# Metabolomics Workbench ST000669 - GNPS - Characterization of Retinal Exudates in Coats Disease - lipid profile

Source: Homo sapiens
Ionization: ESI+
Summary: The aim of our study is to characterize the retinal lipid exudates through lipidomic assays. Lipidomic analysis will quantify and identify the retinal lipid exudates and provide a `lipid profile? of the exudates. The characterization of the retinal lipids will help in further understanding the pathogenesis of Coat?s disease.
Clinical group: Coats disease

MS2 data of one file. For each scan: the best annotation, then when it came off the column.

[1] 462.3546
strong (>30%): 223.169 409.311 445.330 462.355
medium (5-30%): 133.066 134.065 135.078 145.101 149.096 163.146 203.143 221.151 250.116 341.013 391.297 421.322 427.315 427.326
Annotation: Composition C28H48NO4+; not identified further. Class: Steroids and steroid derivatives. Estimated probability 0.94. Observed at 75 s.
Assigned peaks: 133.066 C9H9O+; 145.101 C11H13+; 149.096 C10H13O+; 203.143 C14H19O+; 223.169 C14H23O2+; 409.311 C28H41O2+; 421.322 C25H43NO4+•; 445.330 C28H45O4+; 462.355 C28H48NO4+ precursor

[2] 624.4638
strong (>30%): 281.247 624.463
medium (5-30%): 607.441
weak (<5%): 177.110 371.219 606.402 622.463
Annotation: Likely formula C32H62O10 ([M+NH4]+, ion C32H66NO10+). Class: Fatty Acyls. Estimated probability 0.92. Observed at 124 s.
Assigned peaks: 281.247 C18H33O2+; 607.441 C32H63O10+; 624.463 C32H66NO10+ precursor
Candidates for C32H62O10 [M+NH4]+, with the chance of each: CCCCCCC=CCCCCCCCC(=O)OCCOCCOCCOCCOCCOCCOCCOCCO (in silico): 0.18; something else: 0.82

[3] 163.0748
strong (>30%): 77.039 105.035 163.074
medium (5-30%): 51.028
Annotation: Composition C10H11O2+; not identified further. Estimated probability 1.00. Observed at 56 s.
Assigned peaks: 77.039 C6H5+; 105.035 C7H5O+; 163.074 C10H11O2+ precursor
Candidates, with the chance of each: Allyl benzoate, C=CCOC(=O)c1ccccc1 as [M+H]+: 0.28; Benzoylacetone, CC(=O)CC(=O)c1ccccc1 as [M+H]+: 0.07; cyclopropyl benzoate, O=C(OC1CC1)c1ccccc1 as [M+H]+: 0.04; 3-hydroxypropyl benzoate, O=C(OCCCO)c1ccccc1 as [M+H-H2O]+: 0.03; 2-hydroxypropyl benzoate, CC(O)COC(=O)c1ccccc1 as [M+H-H2O]+: 0.03; something else: 0.55

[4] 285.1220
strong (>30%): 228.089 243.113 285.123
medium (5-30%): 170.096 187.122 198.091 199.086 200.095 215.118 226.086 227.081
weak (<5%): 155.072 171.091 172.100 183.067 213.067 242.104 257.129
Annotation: Likely formula C16H16N2O3 ([M+H]+, ion C16H17N2O3+). Estimated probability 0.73. Observed at 32 s.
Assigned peaks: 170.096 C12H12N+; 187.122 C12H15N2+; 198.091 C13H12NO+; 199.086 C12H11N2O+; 200.095 C12H12N2O+•; 215.118 C13H15N2O+; 226.086 C14H12NO2+; 227.081 C13H11N2O2+; 228.089 C13H12N2O2+•; 243.113 C14H15N2O2+; 285.123 C16H17N2O3+ precursor

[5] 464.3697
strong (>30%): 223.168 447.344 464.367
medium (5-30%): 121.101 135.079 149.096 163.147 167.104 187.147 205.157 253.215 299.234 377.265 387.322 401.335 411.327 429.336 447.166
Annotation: Ion formula probably C28H50NO4+. Estimated probability 0.81. Observed at 92 s.
Assigned peaks: 121.101 C9H13+; 135.079 C9H11O+; 149.096 C10H13O+; 163.147 C12H19+; 187.147 C14H19+; 223.168 C14H23O2+; 253.215 C16H29O2+; 411.327 C28H43O2+; 429.336 C28H45O3+; 447.344 C28H47O4+

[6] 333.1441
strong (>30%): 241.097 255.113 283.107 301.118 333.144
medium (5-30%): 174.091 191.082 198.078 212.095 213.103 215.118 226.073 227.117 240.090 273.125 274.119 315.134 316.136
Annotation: Likely formula C17H20N2O5 ([M+H]+, ion C17H21N2O5+). Estimated probability 0.92. Observed at 21 s.
Assigned peaks: 174.091 C11H12NO+; 191.082 C10H11N2O2+; 212.095 C13H12N2O+•; 213.103 C13H13N2O+; 215.118 C13H15N2O+; 226.073 C13H10N2O2+•; 227.117 C14H15N2O+; 240.090 C14H12N2O2+•; 241.097 C14H13N2O2+; 255.113 C15H15N2O2+; 273.125 C15H17N2O3+; 283.107 C16H15N2O3+; 301.118 C16H17N2O4+; 315.134 C17H19N2O4+; 333.144 C17H21N2O5+ precursor

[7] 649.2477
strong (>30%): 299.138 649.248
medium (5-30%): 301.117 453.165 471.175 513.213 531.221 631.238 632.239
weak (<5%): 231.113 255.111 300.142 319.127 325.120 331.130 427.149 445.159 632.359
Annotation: Likely formula C33H36N4O10 ([M+H]+, ion C33H37N4O10+). Class: Tetrapyrroles and derivatives. Estimated probability 0.90. Observed at 22 s.
Assigned peaks: 231.113 C13H15N2O2+; 255.111 C15H15N2O2+; 299.138 C17H19N2O3+; 301.117 C16H17N2O4+; 325.120 C18H17N2O4+; 331.130 C17H19N2O5+; 631.238 C33H35N4O9+; 649.248 C33H37N4O10+ precursor

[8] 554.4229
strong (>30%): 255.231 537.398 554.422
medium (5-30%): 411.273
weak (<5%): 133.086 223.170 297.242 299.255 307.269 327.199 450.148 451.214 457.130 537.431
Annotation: Likely formula C28H56O9 ([M+NH4]+, ion C28H60NO9+). Class: Fatty Acyls. Estimated probability 0.96. Observed at 121 s.
Assigned peaks: 255.231 C16H31O2+; 297.242 C18H33O3+; 537.398 C28H57O9+; 554.422 C28H60NO9+ precursor
Candidates for C28H56O9 [M+NH4]+, with the chance of each: CCCCCCCCCCCCCC(=O)OCCOCCOCCOCCOCCOCCOCCO: 0.46; something else: 0.54

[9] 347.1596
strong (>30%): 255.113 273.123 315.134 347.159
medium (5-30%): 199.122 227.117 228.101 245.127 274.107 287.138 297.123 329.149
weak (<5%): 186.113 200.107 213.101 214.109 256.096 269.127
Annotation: Composition C18H23N2O5+; not identified further. Estimated probability 0.99. Observed at 21 s.
Assigned peaks: 199.122 C13H15N2+; 200.107 C13H14NO+; 213.101 C13H13N2O+; 214.109 C10H16NO4+; 227.117 C14H15N2O+; 228.101 C14H14NO2+; 255.113 C15H15N2O2+; 256.096 C15H14NO3+; 269.127 C16H17N2O2+; 273.123 C15H17N2O3+; 274.107 C15H16NO4+; 287.138 C16H19N2O3+; 297.123 C17H17N2O3+; 315.134 C17H19N2O4+; 329.149 C18H21N2O4+; 347.159 C18H23N2O5+ precursor

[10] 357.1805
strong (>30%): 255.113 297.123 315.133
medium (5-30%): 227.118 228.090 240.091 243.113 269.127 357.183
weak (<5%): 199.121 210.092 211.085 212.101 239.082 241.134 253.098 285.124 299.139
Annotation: Composition C20H25N2O4+; not identified further. Estimated probability 0.91. Observed at 36 s.
Assigned peaks: 227.118 C14H15N2O+; 240.091 C14H12N2O2+•; 243.113 C14H15N2O2+; 255.113 C15H15N2O2+; 269.127 C16H17N2O2+; 285.124 C16H17N2O3+; 297.123 C17H17N2O3+; 315.133 C17H19N2O4+; 357.183 C20H25N2O4+ precursor

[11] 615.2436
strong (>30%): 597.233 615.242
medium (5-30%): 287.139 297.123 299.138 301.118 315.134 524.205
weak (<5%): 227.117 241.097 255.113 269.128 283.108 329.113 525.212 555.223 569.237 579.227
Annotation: Likely formula C33H34N4O8 ([M+H]+, ion C33H35N4O8+). Class: Tetrapyrroles and derivatives. Estimated probability 0.94. Observed at 22 s.
Assigned peaks: 227.117 C14H15N2O+; 241.097 C14H13N2O2+; 255.113 C15H15N2O2+; 269.128 C16H17N2O2+; 283.108 C16H15N2O3+; 287.139 C16H19N2O3+; 297.123 C17H17N2O3+; 299.138 C17H19N2O3+; 301.118 C16H17N2O4+; 315.134 C17H19N2O4+; 329.113 C17H17N2O5+; 525.212 C30H29N4O5+; 555.223 C31H31N4O6+; 569.237 C32H33N4O6+; 579.227 C33H31N4O6+; 597.233 C33H33N4O7+; 615.242 C33H35N4O8+ precursor
